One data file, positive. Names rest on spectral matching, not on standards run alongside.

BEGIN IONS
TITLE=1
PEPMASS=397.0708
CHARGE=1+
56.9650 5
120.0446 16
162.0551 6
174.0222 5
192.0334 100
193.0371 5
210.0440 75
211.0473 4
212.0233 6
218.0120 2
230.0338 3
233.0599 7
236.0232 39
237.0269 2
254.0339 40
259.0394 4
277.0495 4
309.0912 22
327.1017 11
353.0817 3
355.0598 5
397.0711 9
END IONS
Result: Not annotated. tR 3.1 min.

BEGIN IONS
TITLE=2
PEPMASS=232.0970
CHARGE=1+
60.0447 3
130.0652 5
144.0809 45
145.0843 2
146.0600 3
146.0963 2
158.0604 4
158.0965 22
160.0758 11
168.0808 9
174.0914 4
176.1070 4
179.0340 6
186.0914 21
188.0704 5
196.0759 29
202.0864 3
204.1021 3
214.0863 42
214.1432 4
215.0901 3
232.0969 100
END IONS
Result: Ion C13H14NO3+, likely [M+H]+ of C13H13NO3; structure open. Estimated probability 0.83. tR 3.1 min.
Assigned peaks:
- 60.0447 C2H6NO+
- 130.0652 C9H8N+
- 144.0809 C10H10N+ (loss of C3H4O3)
- 146.0600 C9H8NO+ (loss of C4H6O2)
- 146.0963 C10H12N+ (loss of C3H2O3)
- 158.0604 C10H8NO+ (loss of C3H6O2)
- 158.0965 C11H12N+ (loss of C2H2O3)
- 160.0758 C10H10NO+ (loss of C3H4O2)
- 168.0808 C12H10N+ (loss of CH2O2 + H2O)
- 174.0914 C11H12NO+ (loss of C2H2O2)
- 176.1070 C11H14NO+ (loss of C2O2)
- 186.0914 C12H12NO+ (loss of CH2O2)
- 188.0704 C11H10NO2+ (loss of C2H4O)
- 196.0759 C13H10NO+ (loss of 2 H2O)
- 202.0864 C12H12NO2+ (loss of CH2O)
- 204.1021 C12H14NO2+ (loss of CO)
- 214.0863 C13H12NO2+ (loss of H2O)
- 232.0969 C13H14NO3+ (precursor)

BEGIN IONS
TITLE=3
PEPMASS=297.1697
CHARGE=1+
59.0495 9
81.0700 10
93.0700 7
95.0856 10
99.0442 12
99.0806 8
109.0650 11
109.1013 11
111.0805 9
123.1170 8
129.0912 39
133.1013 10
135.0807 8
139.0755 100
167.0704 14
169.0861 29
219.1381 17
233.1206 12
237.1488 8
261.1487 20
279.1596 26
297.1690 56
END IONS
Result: Composition C16H25O5+; not identified further. Estimated probability 0.98. tR 3.1 min.
Assigned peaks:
- 59.0495 C3H7O+
- 81.0700 C6H9+
- 93.0700 C7H9+
- 95.0856 C7H11+
- 99.0442 C5H7O2+
- 99.0806 C6H11O+
- 109.0650 C7H9O+
- 109.1013 C8H13+
- 111.0805 C7H11O+
- 129.0912 C7H13O2+
- 135.0807 C9H11O+
- 139.0755 C8H11O2+
- 167.0704 C9H11O3+
- 169.0861 C9H13O3+
- 219.1381 C14H19O2+ (loss of C2H6O3)
- 237.1488 C14H21O3+ (loss of C2H4O2)
- 261.1487 C16H21O3+ (loss of 2 H2O)
- 279.1596 C16H23O4+ (loss of H2O)
- 297.1690 C16H25O5+ (precursor)

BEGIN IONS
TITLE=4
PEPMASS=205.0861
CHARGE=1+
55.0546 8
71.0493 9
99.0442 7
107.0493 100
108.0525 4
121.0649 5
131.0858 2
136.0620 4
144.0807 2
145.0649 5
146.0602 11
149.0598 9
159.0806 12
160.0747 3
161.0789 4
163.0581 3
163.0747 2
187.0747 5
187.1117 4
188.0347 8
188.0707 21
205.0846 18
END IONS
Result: Composition C12H13O3+; not identified further. Estimated probability 1.00. tR 3.1 min.
Assigned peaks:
- 55.0546 C4H7+
- 71.0493 C4H7O+
- 99.0442 C5H7O2+
- 107.0493 C7H7O+ (loss of C5H6O2)
- 121.0649 C8H9O+ (loss of C4H4O2)
- 145.0649 C10H9O+ (loss of C2H4O2)
- 149.0598 C9H9O2+ (loss of C3H4O)
- 159.0806 C11H11O+ (loss of CH2O2)
- 187.0747 C12H11O2+ (loss of H2O)
- 205.0846 C12H13O3+ (precursor)

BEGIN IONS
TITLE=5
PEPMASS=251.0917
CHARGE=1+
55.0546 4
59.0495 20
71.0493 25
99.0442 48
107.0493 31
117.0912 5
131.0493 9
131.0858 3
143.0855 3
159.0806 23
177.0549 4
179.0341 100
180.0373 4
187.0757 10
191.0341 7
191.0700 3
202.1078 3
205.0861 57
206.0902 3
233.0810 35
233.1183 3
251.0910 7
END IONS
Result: Ion C13H15O5+, likely [M+H]+ of C13H14O5; structure open. Estimated probability 0.88. tR 3.1 min.
Assigned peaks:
- 55.0546 C4H7+
- 59.0495 C3H7O+
- 71.0493 C4H7O+
- 99.0442 C5H7O2+
- 107.0493 C7H7O+
- 131.0493 C9H7O+
- 159.0806 C11H11O+ (loss of C2H4O4)
- 177.0549 C10H9O3+ (loss of C3H6O2)
- 179.0341 C9H7O4+ (loss of C4H8O)
- 187.0757 C12H11O2+ (loss of CH2O2 + H2O)
- 191.0341 C10H7O4+ (loss of C3H8O)
- 205.0861 C12H13O3+ (loss of CH2O2)
- 233.0810 C13H13O4+ (loss of H2O)
- 251.0910 C13H15O5+ (precursor)

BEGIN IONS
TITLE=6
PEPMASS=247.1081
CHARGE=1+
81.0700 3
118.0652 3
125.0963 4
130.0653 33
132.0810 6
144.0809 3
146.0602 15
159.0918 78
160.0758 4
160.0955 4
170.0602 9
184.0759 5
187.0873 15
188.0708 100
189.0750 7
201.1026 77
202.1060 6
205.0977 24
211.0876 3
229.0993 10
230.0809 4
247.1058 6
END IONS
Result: [M+H]+ of N-Acetyltryptophan (C13H14N2O3); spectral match. CC(=O)NC(Cc1c[nH]c2ccccc12)C(=O)O. (Carboxylic acids and derivatives). tR 3.2 min.
Assigned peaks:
- 118.0652 C8H8N+ (piece *c1c[nH]c2ccccc12)
- 130.0653 C9H8N+ indolylmethyl (quinolinium)
- 132.0810 C9H10N+ (piece *Cc1c[nH]c2ccccc12)
- 144.0809 C10H10N+
- 146.0602 C9H8NO+
- 159.0918 C10H11N2+ tryptophan immonium
- 160.0758 C10H10NO+ (loss of C3H5NO2)
- 170.0602 C11H8NO+ (loss of C2H7NO2)
- 184.0759 C12H10NO+ (loss of CH5NO2)
- 187.0873 C11H11N2O+ (loss of C2H4O2)
- 188.0708 C11H10NO2+ (piece *C(Cc1c[nH]c2ccccc12)C(=O)O)
- 201.1026 C12H13N2O+ (loss of CH2O2)
- 205.0977 C11H13N2O2+ (loss of C2H2O)
- 211.0876 C13H11N2O+ (loss of 2 H2O)
- 230.0809 C13H12NO3+ (loss of NH3)
- 247.1058 C13H15N2O3+ (precursor)

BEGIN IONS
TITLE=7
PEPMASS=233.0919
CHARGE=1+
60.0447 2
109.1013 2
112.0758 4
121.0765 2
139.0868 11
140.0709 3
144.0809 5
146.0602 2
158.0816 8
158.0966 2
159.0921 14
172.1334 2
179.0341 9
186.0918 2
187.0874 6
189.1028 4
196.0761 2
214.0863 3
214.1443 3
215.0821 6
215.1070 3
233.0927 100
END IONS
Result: Composition C12H13N2O3+; not identified further. Estimated probability 0.99. tR 3.2 min.
Assigned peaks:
- 60.0447 C2H6NO+
- 112.0758 C6H10NO+
- 121.0765 C7H9N2+
- 140.0709 C7H10NO2+ (loss of C5H3NO)
- 144.0809 C10H10N+ (loss of C2H3NO3)
- 146.0602 C9H8NO+ (loss of C3H5NO2)
- 158.0966 C11H12N+ (loss of CHNO3)
- 159.0921 C10H11N2+ (loss of C2H2O3)
- 187.0874 C11H11N2O+ (loss of CH2O2)
- 189.1028 C11H13N2O+ (loss of CO2)
- 215.0821 C12H11N2O2+ (loss of H2O)
- 233.0927 C12H13N2O3+ (precursor)

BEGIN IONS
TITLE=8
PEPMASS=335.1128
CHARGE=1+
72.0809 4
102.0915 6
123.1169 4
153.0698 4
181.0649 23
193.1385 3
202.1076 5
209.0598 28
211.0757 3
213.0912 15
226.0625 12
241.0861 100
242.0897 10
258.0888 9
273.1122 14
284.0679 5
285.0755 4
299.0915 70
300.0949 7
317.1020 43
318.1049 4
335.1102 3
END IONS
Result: Composition C17H19O7+; not identified further. Estimated probability 0.98. tR 3.2 min.
Assigned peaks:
- 181.0649 C13H9O+
- 209.0598 C14H9O2+
- 213.0912 C14H13O2+
- 226.0625 C14H10O3+•
- 241.0861 C15H13O3+ (loss of C2H6O4)
- 273.1122 C16H17O4+ (loss of CH2O3)
- 299.0915 C17H15O5+ (loss of 2 H2O)
- 317.1020 C17H17O6+ (loss of H2O)
- 335.1102 C17H19O7+ (precursor)

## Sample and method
Source: Alternaria
Mass spectrometer: Q Exactive
Sample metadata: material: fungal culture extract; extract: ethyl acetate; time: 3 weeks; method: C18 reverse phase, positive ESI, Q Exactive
Dataset: Chemical and Genetic Fungal Diversity
